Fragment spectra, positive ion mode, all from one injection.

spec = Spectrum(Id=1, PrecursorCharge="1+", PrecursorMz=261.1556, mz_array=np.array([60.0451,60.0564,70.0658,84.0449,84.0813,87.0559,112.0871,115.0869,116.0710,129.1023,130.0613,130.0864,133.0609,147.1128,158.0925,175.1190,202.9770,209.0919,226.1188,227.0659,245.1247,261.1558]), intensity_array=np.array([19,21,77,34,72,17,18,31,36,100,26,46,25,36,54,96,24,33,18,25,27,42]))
Ion C10H21N4O4+, likely [M+H]+ of C10H20N4O4; structure open. Likely class: Carboxylic acids and derivatives. RT 10.6 min. Energy setting: 35.
Ranked candidates for C10H20N4O4 [M+H]+: Asparaginyl-Lysine, NCCCCC(NC(=O)C(N)CC(N)=O)C(=O)O, p=18%; something else, p=82%
Assigned peaks: 60.0451: C2H6NO+; 70.0658: C4H8N+; 84.0449: C4H6NO+; 84.0813: C5H10N+; 87.0559: C3H7N2O+; 112.0871: C5H10N3+; 115.0869: C5H11N2O+; 116.0710: C5H10NO2+; 129.1023: C6H13N2O+; 130.0613: C4H8N3O2+; 130.0864: C6H12NO2+; 133.0609: C4H9N2O3+; 147.1128: C6H15N2O2+; 158.0925: C6H12N3O2+; 175.1190: C6H15N4O2+; 226.1188: C10H16N3O3+; 245.1247: C9H17N4O4+; 261.1558: C10H21N4O4+ precursor

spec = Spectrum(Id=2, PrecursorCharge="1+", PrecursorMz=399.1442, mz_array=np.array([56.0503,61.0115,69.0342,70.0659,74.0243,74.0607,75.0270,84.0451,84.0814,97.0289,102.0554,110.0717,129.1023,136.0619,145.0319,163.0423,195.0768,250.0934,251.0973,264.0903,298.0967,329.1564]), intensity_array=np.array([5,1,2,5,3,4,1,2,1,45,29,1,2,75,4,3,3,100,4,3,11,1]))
C15H22N6O5S, seen as [M+H]+. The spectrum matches S-adenosyl-L-methionine, O1C(C[S+](C)CCC(N)C(=O)[O-])C(O)C(O)C1n1cnc2c(N)ncnc21 (MSI level 2). Class: 5-deoxyribonucleosides. RT 10.6 min. Energy setting: 35.
Assigned peaks: 56.0503: C3H6N+; 61.0115: C2H5S+; 69.0342: C4H5O+; 74.0243: C2H4NO2+; 74.0607: C3H8NO+; 84.0451: C4H6NO+; 97.0289: C5H5O2+; 102.0554: C4H8NO2+; 136.0619: C5H6N5+ protonated adenine; 145.0319: C6H9O2S+; 163.0423: C6H11O3S+; 250.0934: C10H12N5O3+ from *CC1OC(n2cnc3c(N)ncnc32)C(O)C1O; 264.0903: C10H18NO5S+ from *C1OC(C[S+](C)CCC(N)C(=O)[O-])C(O)C1O; 298.0967: C11H16N5O3S+

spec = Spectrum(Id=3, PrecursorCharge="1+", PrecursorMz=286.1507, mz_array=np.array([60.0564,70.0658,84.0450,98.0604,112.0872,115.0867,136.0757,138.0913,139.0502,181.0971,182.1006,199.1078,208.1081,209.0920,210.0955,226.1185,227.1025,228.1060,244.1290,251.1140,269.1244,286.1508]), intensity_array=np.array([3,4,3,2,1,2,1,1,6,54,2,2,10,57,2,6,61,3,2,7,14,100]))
Composition C11H20N5O4+; not identified further. Likely class: Carboxylic acids and derivatives. RT 10.7 min. Energy setting: 35.
Assigned peaks: 70.0658: C4H8N+; 84.0450: C4H6NO+; 139.0502: C6H7N2O2+; 181.0971: C9H13N2O2+; 208.1081: C10H14N3O2+; 209.0920: C10H13N2O3+; 226.1185: C10H16N3O3+; 227.1025: C10H15N2O4+; 251.1140: C11H15N4O3+; 269.1244: C11H17N4O4+; 286.1508: C11H20N5O4+ precursor

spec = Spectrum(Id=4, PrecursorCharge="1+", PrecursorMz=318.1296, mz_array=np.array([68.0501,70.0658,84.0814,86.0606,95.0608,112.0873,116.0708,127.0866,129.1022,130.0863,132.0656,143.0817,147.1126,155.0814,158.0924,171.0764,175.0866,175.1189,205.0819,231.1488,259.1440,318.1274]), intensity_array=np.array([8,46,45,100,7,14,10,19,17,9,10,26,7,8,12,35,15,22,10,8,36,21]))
Ion C12H20N3O7+, likely [M+H]+ of C12H19N3O7; structure open. Likely class: Carboxylic acids and derivatives. RT 10.7 min. Energy setting: 35.
Ranked candidates for C12H19N3O7 [M+H]+: O=C(O)CCC(NC(=O)CNC(=O)C1CC(O)CN1)C(=O)O (in silico), p=15%; NCC(=O)N1CC(O)CC1C(=O)NC(CCC(=O)O)C(=O)O, p=5%; something else, p=80%
Assigned peaks: 68.0501: C4H6N+; 70.0658: C4H8N+; 84.0814: C5H10N+; 86.0606: C4H8NO+; 95.0608: C5H7N2+; 112.0873: C5H10N3+; 116.0708: C5H10NO2+; 127.0866: C6H11N2O+; 129.1022: C6H13N2O+; 130.0863: C6H12NO2+; 132.0656: C5H10NO3+; 143.0817: C6H11N2O2+; 147.1126: C6H15N2O2+; 155.0814: C7H11N2O2+; 158.0924: C6H12N3O2+; 171.0764: C7H11N2O3+; 175.0866: C10H11N2O+; 205.0819: C7H13N2O5+; 318.1274: C12H20N3O7+ precursor

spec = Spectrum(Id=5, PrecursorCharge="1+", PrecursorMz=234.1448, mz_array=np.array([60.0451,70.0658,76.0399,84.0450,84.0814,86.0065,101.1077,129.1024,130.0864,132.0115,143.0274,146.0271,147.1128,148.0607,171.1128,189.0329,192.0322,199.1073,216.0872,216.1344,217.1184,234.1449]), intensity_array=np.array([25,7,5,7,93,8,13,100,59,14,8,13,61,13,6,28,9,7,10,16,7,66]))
Ion C9H20N3O4+, likely [M+H]+ of C9H19N3O4; structure open. Likely class: Carboxylic acids and derivatives. RT 10.7 min. Energy setting: 35.
Ranked candidates for C9H19N3O4 [M+H]+: Seryl-lysine, NCCCCC(NC(=O)C(N)CO)C(=O)O, p=15%; something else, p=85%
Assigned peaks: 60.0451: C2H6NO+; 70.0658: C4H8N+; 76.0399: C2H6NO2+; 84.0450: C4H6NO+; 84.0814: C5H10N+; 101.1077: C5H13N2+; 129.1024: C6H13N2O+; 130.0864: C6H12NO2+; 147.1128: C6H15N2O2+; 148.0607: C5H10NO4+; 171.1128: C8H15N2O2+; 199.1073: C9H15N2O3+; 216.1344: C9H18N3O3+; 217.1184: C9H17N2O4+; 234.1449: C9H20N3O4+ precursor

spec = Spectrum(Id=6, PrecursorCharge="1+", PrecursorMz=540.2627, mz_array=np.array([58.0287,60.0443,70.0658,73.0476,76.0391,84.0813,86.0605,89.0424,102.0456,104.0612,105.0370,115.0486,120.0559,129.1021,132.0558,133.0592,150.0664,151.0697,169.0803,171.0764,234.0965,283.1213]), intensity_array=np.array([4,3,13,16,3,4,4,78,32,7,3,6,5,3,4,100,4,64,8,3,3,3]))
Unassigned. RT 10.7 min. Energy setting: 35.

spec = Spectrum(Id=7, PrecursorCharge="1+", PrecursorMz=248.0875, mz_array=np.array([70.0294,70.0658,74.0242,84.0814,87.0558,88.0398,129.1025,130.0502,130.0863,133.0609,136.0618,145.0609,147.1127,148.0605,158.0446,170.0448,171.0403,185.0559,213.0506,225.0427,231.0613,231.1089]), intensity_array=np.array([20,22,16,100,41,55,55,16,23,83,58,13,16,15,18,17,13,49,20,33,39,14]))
Composition C8H14N3O6+; not identified further. RT 10.8 min. Energy setting: 35.
Assigned peaks: 70.0294: C3H4NO+; 70.0658: C4H8N+; 74.0242: C2H4NO2+; 84.0814: C5H10N+; 87.0558: C3H7N2O+; 88.0398: C3H6NO2+; 129.1025: C6H13N2O+; 130.0502: C5H8NO3+; 130.0863: C6H12NO2+; 133.0609: C4H9N2O3+; 145.0609: C5H9N2O3+; 148.0605: C5H10NO4+; 158.0446: C6H8NO4+; 170.0448: C7H8NO4+; 171.0403: C6H7N2O4+; 185.0559: C7H9N2O4+; 213.0506: C8H9N2O5+; 231.0613: C8H11N2O6+

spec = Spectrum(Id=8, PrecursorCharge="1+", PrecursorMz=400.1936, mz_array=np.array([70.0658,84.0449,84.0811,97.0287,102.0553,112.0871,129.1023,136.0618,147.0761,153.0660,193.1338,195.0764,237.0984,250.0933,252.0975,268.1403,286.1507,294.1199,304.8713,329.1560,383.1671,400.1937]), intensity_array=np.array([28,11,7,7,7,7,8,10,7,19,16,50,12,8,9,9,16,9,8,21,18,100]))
Composition C15H26N7O6+; not identified further. Another ion of the same compound would help confirm this. RT 10.8 min. Energy setting: 35.
Assigned peaks: 70.0658: C4H8N+; 84.0449: C4H6NO+; 84.0811: C5H10N+; 97.0287: C5H5O2+; 102.0553: C4H8NO2+; 112.0871: C5H10N3+; 129.1023: C6H13N2O+; 136.0618: C5H6N5+; 147.0761: C5H11N2O3+; 153.0660: C7H9N2O2+; 193.1338: C11H17N2O+; 195.0764: C9H11N2O3+; 237.0984: C10H13N4O3+; 250.0933: C10H12N5O3+; 268.1403: C11H18N5O3+; 286.1507: C11H20N5O4+; 294.1199: C12H16N5O4+; 383.1671: C15H23N6O6+; 400.1937: C15H26N7O6+ precursor

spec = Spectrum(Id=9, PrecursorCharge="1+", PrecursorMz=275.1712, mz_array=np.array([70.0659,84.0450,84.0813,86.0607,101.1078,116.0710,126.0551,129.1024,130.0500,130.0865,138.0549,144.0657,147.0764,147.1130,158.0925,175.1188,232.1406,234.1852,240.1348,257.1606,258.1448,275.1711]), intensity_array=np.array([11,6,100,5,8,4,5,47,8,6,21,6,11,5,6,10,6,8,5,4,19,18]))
Ion C11H23N4O4+, likely [M+H]+ of C11H22N4O4; structure open. Likely class: Carboxylic acids and derivatives. RT 10.9 min. Energy setting: 35.
Ranked candidates for C11H22N4O4 [M+H]+: Lys-Gln, NCCCCC(N)C(=O)NC(CCC(N)=O)C(=O)O, p=33%; Gln-Lys, NCCCCC(NC(=O)C(N)CCC(N)=O)C(=O)O, p=3%; something else, p=64%
Assigned peaks: 70.0659: C4H8N+; 84.0450: C4H6NO+; 84.0813: C5H10N+; 86.0607: C4H8NO+; 101.1078: C5H13N2+; 126.0551: C6H8NO2+; 129.1024: C6H13N2O+; 130.0500: C5H8NO3+; 130.0865: C6H12NO2+; 138.0549: C7H8NO2+; 144.0657: C6H10NO3+; 147.0764: C5H11N2O3+; 147.1130: C6H15N2O2+; 158.0925: C6H12N3O2+; 175.1188: C6H15N4O2+; 240.1348: C11H18N3O3+; 257.1606: C11H21N4O3+; 258.1448: C11H20N3O4+; 275.1711: C11H23N4O4+ precursor

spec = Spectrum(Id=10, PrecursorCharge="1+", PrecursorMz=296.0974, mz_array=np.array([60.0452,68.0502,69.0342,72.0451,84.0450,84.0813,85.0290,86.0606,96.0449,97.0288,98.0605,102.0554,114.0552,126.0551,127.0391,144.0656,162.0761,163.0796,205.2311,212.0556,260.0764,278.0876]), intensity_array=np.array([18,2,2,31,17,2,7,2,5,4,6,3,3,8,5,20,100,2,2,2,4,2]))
Ion C10H18NO9+, likely [M+H]+ of C10H17NO9; structure open. RT 10.9 min. Energy setting: 35.
Ranked candidates for C10H17NO9 [M+H]+: malyl alpha-glucosaminide, NC1C(OC(CC(=O)O)C(=O)O)OC(CO)C(O)C1O, p=44%; NC1C(OC(=O)C(O)CC(=O)O)OC(CO)C(O)C1O, p=7%; something else, p=49%
Assigned peaks: 60.0452: C2H6NO+; 72.0451: C3H6NO+; 84.0450: C4H6NO+; 85.0290: C4H5O2+; 96.0449: C5H6NO+; 98.0605: C5H8NO+; 126.0551: C6H8NO2+; 127.0391: C6H7O3+; 144.0656: C6H10NO3+; 162.0761: C6H12NO4+

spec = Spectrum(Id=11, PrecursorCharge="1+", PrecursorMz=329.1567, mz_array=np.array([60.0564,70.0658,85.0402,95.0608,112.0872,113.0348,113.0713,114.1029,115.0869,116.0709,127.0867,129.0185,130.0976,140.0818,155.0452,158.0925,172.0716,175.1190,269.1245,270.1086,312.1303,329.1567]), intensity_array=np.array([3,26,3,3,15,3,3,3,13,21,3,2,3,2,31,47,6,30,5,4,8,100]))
Ion C12H21N6O5+, likely [M+H]+ of C12H20N6O5; structure open. RT 10.9 min. Energy setting: 35.
Assigned peaks: 70.0658: C4H8N+; 85.0402: C3H5N2O+; 95.0608: C5H7N2+; 112.0872: C5H10N3+; 113.0348: C4H5N2O2+; 113.0713: C5H9N2O+; 114.1029: C5H12N3+; 115.0869: C5H11N2O+; 116.0709: C5H10NO2+; 127.0867: C6H11N2O+; 129.0185: C5H5O4+; 130.0976: C5H12N3O+; 140.0818: C6H10N3O+; 155.0452: C6H7N2O3+; 158.0925: C6H12N3O2+; 172.0716: C6H10N3O3+; 175.1190: C6H15N4O2+; 269.1245: C11H17N4O4+; 270.1086: C11H16N3O5+; 312.1303: C12H18N5O5+; 329.1567: C12H21N6O5+ precursor

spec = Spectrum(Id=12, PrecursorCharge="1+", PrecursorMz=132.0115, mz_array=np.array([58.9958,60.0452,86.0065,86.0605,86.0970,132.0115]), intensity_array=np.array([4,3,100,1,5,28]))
Composition C4H6NO2S+; not identified further. Likely class: Carboxylic acids and derivatives. May be an in-source fragment. RT 10.9 min. Energy setting: 35.
Assigned peaks: 58.9958: C2H3S+; 86.0065: C3H4NS+; 132.0115: C4H6NO2S+ precursor

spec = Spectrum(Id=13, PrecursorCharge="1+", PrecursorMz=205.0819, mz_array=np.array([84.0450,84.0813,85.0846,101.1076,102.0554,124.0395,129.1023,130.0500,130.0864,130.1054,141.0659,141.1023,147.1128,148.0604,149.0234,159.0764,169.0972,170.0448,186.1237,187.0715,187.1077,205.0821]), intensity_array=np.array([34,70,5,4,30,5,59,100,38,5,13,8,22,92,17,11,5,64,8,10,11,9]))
Composition C7H13N2O5+; not identified further. Likely class: Carboxylic acids and derivatives. RT 10.9 min. Energy setting: 35.
Assigned peaks: 84.0450: C4H6NO+; 84.0813: C5H10N+; 102.0554: C4H8NO2+; 124.0395: C6H6NO2+; 130.0500: C5H8NO3+; 130.0864: C6H12NO2+; 141.0659: C6H9N2O2+; 148.0604: C5H10NO4+; 159.0764: C6H11N2O3+; 170.0448: C7H8NO4+; 187.0715: C7H11N2O4+; 205.0821: C7H13N2O5+ precursor

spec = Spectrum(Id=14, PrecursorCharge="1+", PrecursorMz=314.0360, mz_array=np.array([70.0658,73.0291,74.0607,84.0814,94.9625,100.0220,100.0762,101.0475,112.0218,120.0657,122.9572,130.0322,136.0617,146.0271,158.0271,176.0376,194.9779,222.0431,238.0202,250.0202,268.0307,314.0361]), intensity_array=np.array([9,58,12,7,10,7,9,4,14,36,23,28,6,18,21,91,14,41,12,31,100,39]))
Ion C9H16NO7S2+, likely [M+H]+ of C9H15NO7S2; structure open. Likely class: Carboxylic acids and derivatives. RT 10.9 min. Energy setting: 35.
Ranked candidates for C9H15NO7S2 [M+H]+: CC(O)C(NC(CSSCC(=O)O)C(=O)O)C(=O)O (in silico), p=9%; O=C(O)CSSCC(NC(CCO)C(=O)O)C(=O)O (in silico), p=5%; something else, p=86%
Assigned peaks: 70.0658: C4H8N+; 73.0291: C3H5O2+; 74.0607: C3H8NO+; 84.0814: C5H10N+; 94.9625: CH3OS2+; 100.0220: C4H6NS+; 100.0762: C5H10NO+; 112.0218: C5H6NS+; 120.0657: C4H10NO3+; 122.9572: C2H3O2S2+; 130.0322: C5H8NOS+; 136.0617: C4H10NO4+; 146.0271: C5H8NO2S+; 158.0271: C6H8NO2S+; 176.0376: C6H10NO3S+; 194.9779: C5H7O4S2+; 222.0431: C7H12NO5S+; 238.0202: C7H12NO4S2+; 250.0202: C8H12NO4S2+; 268.0307: C8H14NO5S2+; 314.0361: C9H16NO7S2+ precursor

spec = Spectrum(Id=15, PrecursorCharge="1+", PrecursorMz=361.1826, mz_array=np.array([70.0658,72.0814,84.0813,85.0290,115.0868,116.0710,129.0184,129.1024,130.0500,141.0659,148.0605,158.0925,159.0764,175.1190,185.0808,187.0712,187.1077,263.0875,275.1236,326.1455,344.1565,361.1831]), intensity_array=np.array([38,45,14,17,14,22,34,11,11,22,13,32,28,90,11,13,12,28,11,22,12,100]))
Ion C13H25N6O6+, likely [M+H]+ of C13H24N6O6; structure open. RT 10.9 min. Energy setting: 35.
Assigned peaks: 70.0658: C4H8N+; 72.0814: C4H10N+; 84.0813: C5H10N+; 85.0290: C4H5O2+; 115.0868: C5H11N2O+; 116.0710: C5H10NO2+; 129.0184: C5H5O4+; 129.1024: C6H13N2O+; 130.0500: C5H8NO3+; 141.0659: C6H9N2O2+; 148.0605: C5H10NO4+; 158.0925: C6H12N3O2+; 159.0764: C6H11N2O3+; 175.1190: C6H15N4O2+; 185.0808: C9H13O4+; 187.0712: C7H11N2O4+; 187.1077: C8H15N2O3+; 263.0875: C7H13N5O6+•; 275.1236: C11H19N2O6+; 344.1565: C13H22N5O6+; 361.1831: C13H25N6O6+ precursor

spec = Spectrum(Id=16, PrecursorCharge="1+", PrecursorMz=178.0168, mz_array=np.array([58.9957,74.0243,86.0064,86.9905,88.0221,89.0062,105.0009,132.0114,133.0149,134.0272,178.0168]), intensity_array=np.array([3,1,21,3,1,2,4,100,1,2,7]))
Composition C5H8NO4S+; not identified further. Likely class: Carboxylic acids and derivatives. RT 11.0 min. Energy setting: 35.
Assigned peaks: 86.0064: C3H4NS+; 105.0009: C3H5O2S+; 132.0114: C4H6NO2S+; 178.0168: C5H8NO4S+ precursor

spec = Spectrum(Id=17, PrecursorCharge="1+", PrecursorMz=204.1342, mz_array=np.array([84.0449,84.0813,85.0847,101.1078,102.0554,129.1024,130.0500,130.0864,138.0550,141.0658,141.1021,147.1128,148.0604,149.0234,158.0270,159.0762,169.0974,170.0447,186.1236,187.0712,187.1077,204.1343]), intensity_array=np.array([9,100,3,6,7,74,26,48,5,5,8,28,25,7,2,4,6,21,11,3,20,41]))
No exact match. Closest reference: H-Lys-Leu-OH, CC(C)CC(NC(=O)C(N)CCCCN)C(=O)O ([M+H]+ 260.1969), shifted by -56.0626 (-C4H8). Ion C8H18N3O3+, neutral C8H17N3O3. The link is tentative. RT 11.0 min. Energy setting: 35.
Assigned peaks: 84.0449: C4H6NO+; 84.0813: C5H10N+; 101.1078: C5H13N2+; 102.0554: C4H8NO2+; 129.1024: C6H13N2O+; 130.0500: C5H8NO3+; 130.0864: C6H12NO2+; 141.1021: C7H13N2O+; 147.1128: C6H15N2O2+; 169.0974: C8H13N2O2+; 186.1236: C8H16N3O2+; 187.1077: C8H15N2O3+; 204.1343: C8H18N3O3+ precursor

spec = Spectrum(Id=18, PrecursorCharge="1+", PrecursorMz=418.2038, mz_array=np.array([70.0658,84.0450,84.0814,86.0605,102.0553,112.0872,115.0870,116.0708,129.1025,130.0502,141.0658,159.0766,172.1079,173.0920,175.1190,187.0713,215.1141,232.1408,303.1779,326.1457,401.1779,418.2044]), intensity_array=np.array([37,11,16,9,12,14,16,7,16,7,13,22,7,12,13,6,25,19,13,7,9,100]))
Ion C15H28N7O7+, likely [M+H]+ of C15H27N7O7; structure open. Likely class: Polypeptides. RT 11.0 min. Energy setting: 35.
Assigned peaks: 70.0658: C4H8N+; 84.0450: C4H6NO+; 84.0814: C5H10N+; 86.0605: C4H8NO+; 102.0553: C4H8NO2+; 112.0872: C5H10N3+; 115.0870: C5H11N2O+; 116.0708: C5H10NO2+; 129.1025: C6H13N2O+; 130.0502: C5H8NO3+; 141.0658: C6H9N2O2+; 159.0766: C6H11N2O3+; 172.1079: C7H14N3O2+; 173.0920: C7H13N2O3+; 175.1190: C6H15N4O2+; 187.0713: C7H11N2O4+; 215.1141: C8H15N4O3+; 232.1408: C8H18N5O3+; 303.1779: C11H23N6O4+; 326.1457: C13H20N5O5+; 401.1779: C15H25N6O7+; 418.2044: C15H28N7O7+ precursor

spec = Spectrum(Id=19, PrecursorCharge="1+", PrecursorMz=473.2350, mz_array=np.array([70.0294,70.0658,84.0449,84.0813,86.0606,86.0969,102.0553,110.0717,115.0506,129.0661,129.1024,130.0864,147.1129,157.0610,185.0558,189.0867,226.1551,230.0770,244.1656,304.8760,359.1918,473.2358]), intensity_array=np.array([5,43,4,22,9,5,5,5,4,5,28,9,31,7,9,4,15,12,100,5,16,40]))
Ion C19H33N6O8+, likely [M+H]+ of C19H32N6O8; structure open. RT 11.0 min. Energy setting: 35.
Ranked candidates for C19H32N6O8 [M+H]+: NCCCCC(NC(=O)C1CCCN1C(=O)C(CC(=O)O)NC(=O)C(N)CC(N)=O)C(=O)O (in silico), p=13%; NCCCCC(NC(=O)C1CCCN1C(=O)C(CC(N)=O)NC(=O)C(N)CC(=O)O)C(=O)O (in silico), p=4%; something else, p=83%
Assigned peaks: 70.0294: C3H4NO+; 70.0658: C4H8N+; 84.0449: C4H6NO+; 84.0813: C5H10N+; 86.0606: C4H8NO+; 86.0969: C5H12N+; 102.0553: C4H8NO2+; 110.0717: C5H8N3+; 115.0506: C4H7N2O2+; 129.0661: C5H9N2O2+; 129.1024: C6H13N2O+; 130.0864: C6H12NO2+; 147.1129: C6H15N2O2+; 157.0610: C6H9N2O3+; 185.0558: C7H9N2O4+; 189.0867: C7H13N2O4+; 226.1551: C11H20N3O2+; 230.0770: C8H12N3O5+; 244.1656: C11H22N3O3+; 473.2358: C19H33N6O8+ precursor

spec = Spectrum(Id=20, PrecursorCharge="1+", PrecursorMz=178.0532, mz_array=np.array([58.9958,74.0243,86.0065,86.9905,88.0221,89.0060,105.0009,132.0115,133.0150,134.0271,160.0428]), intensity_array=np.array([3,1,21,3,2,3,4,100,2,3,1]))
Ion C6H12NO3S+, likely [M+H]+ of C6H11NO3S; structure open. Likely class: Carboxylic acids and derivatives. RT 11.0 min. Energy setting: 35.
Ranked candidates for C6H11NO3S [M+H]+: 2-(2-hydroxyethyl)-1,3-thiazolidine-4-carboxylic acid, O=C(O)C1CSC(CCO)N1, p=41%; S-(propanal-3-yl)-cysteine, NC(CSCCC=O)C(=O)O, p=26%; something else, p=33%
Assigned peaks: 86.0065: C3H4NS+; 105.0009: C3H5O2S+; 132.0115: C4H6NO2S+

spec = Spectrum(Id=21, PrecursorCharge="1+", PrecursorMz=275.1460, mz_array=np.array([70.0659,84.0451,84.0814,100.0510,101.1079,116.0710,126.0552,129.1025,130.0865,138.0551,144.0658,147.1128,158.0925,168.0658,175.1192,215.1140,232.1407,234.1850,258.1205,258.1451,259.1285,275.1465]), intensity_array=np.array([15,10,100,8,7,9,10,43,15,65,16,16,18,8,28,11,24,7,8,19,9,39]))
Ion C9H19N6O4+, likely [M+H]+ of C9H18N6O4; structure open. Likely class: Carboxylic acids and derivatives. RT 11.0 min. Energy setting: 35.
Ranked candidates for C9H18N6O4 [M+H]+: N=C(N)NCCCC(NC(=O)CNC(N)=O)C(=O)O (in silico), p=12%; something else, p=88%
Assigned peaks: 70.0659: C4H8N+; 84.0451: C4H6NO+; 84.0814: C5H10N+; 100.0510: C3H6N3O+; 101.1079: C5H13N2+; 116.0710: C5H10NO2+; 126.0552: C6H8NO2+; 129.1025: C6H13N2O+; 130.0865: C6H12NO2+; 144.0658: C6H10NO3+; 147.1128: C6H15N2O2+; 158.0925: C6H12N3O2+; 175.1192: C6H15N4O2+; 215.1140: C8H15N4O3+; 232.1407: C8H18N5O3+; 258.1205: C9H16N5O4+; 275.1465: C9H19N6O4+ precursor

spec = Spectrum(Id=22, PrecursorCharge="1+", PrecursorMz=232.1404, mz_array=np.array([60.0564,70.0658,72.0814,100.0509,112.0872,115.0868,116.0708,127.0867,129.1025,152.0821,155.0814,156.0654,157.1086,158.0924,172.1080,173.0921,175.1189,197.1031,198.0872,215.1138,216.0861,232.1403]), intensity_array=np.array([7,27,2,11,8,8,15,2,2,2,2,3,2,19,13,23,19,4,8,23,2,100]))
Composition C8H18N5O3+; not identified further. Likely class: Carboxylic acids and derivatives. RT 11.0 min. Energy setting: 35.
Assigned peaks: 70.0658: C4H8N+; 72.0814: C4H10N+; 100.0509: C3H6N3O+; 112.0872: C5H10N3+; 115.0868: C5H11N2O+; 116.0708: C5H10NO2+; 127.0867: C6H11N2O+; 129.1025: C6H13N2O+; 152.0821: C7H10N3O+; 155.0814: C7H11N2O2+; 157.1086: C6H13N4O+; 158.0924: C6H12N3O2+; 172.1080: C7H14N3O2+; 173.0921: C7H13N2O3+; 175.1189: C6H15N4O2+; 197.1031: C8H13N4O2+; 215.1138: C8H15N4O3+; 232.1403: C8H18N5O3+ precursor

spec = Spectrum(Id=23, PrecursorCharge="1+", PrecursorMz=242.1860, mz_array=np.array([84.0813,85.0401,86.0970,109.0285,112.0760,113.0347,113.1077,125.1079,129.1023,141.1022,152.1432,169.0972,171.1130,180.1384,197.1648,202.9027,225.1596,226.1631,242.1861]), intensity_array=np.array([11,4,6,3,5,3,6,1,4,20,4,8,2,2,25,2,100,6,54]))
Ion C12H24N3O2+, likely [M+H]+ of C12H23N3O2; structure open. RT 11.1 min. Energy setting: 35.
Ranked candidates for C12H23N3O2 [M+H]+: 3-(4-aminobutyl)-6-(2-methylpropyl)piperazine-2,5-dione, CC(C)CC1NC(=O)C(CCCCN)NC1=O, p=40%; 3-(4-aminobutyl)-6-[(2S)-butan-2-yl]piperazine-2,5-dione, CCC(C)C1NC(=O)C(CCCCN)NC1=O (in silico), p=10%; something else, p=50%
Assigned peaks: 84.0813: C5H10N+; 85.0401: C3H5N2O+; 86.0970: C5H12N+; 112.0760: C6H10NO+; 113.1077: C6H13N2+; 129.1023: C6H13N2O+; 141.1022: C7H13N2O+; 169.0972: C8H13N2O2+; 197.1648: C11H21N2O+; 225.1596: C12H21N2O2+; 242.1861: C12H24N3O2+ precursor

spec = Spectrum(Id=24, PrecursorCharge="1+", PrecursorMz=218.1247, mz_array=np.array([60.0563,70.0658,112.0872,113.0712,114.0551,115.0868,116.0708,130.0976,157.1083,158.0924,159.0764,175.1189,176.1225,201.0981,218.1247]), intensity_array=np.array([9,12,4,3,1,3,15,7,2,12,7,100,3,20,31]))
Ion C7H16N5O3+, likely [M+H]+ of C7H15N5O3; structure open. Likely class: Carboxylic acids and derivatives. RT 11.1 min. Energy setting: 35.
Ranked candidates for C7H15N5O3 [M+H]+: NC(=O)NC(CCCN=C(N)N)C(=O)O, p=49%; something else, p=51%
Assigned peaks: 70.0658: C4H8N+; 112.0872: C5H10N3+; 116.0708: C5H10NO2+; 130.0976: C5H12N3O+; 158.0924: C6H12N3O2+; 159.0764: C6H11N2O3+; 175.1189: C6H15N4O2+; 201.0981: C7H13N4O3+; 218.1247: C7H16N5O3+ precursor

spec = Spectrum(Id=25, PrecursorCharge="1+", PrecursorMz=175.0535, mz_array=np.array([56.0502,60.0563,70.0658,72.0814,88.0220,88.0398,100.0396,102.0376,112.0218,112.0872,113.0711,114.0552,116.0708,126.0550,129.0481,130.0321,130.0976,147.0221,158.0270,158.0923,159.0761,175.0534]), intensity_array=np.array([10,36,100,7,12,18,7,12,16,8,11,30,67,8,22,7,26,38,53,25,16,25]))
Best ion formula, uncertain: C6H11N2O2S+. Likely class: Carboxylic acids and derivatives. RT 11.1 min. Energy setting: 35.
Assigned peaks: 56.0502: C3H6N+; 70.0658: C4H8N+; 72.0814: C4H10N+; 88.0220: C3H6NS+; 88.0398: C3H6NO2+; 100.0396: C4H6NO2+; 102.0376: C4H8NS+; 112.0218: C5H6NS+; 113.0711: C5H9N2O+; 114.0552: C5H8NO2+; 116.0708: C5H10NO2+; 126.0550: C6H8NO2+; 129.0481: C5H9N2S+; 130.0321: C5H8NOS+; 147.0221: C4H7N2O2S+; 158.0270: C6H8NO2S+; 175.0534: C6H11N2O2S+ precursor

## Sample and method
Species: Bacteroides thetaiotaomicron
MS platform: Thermo Q-Exactive HF
Sample: treatment: 13C-labelled inulin tracer; method: HILIC-HRMS; time: 24 h; strain: ATCC 29148; material: microbial cells
Dataset: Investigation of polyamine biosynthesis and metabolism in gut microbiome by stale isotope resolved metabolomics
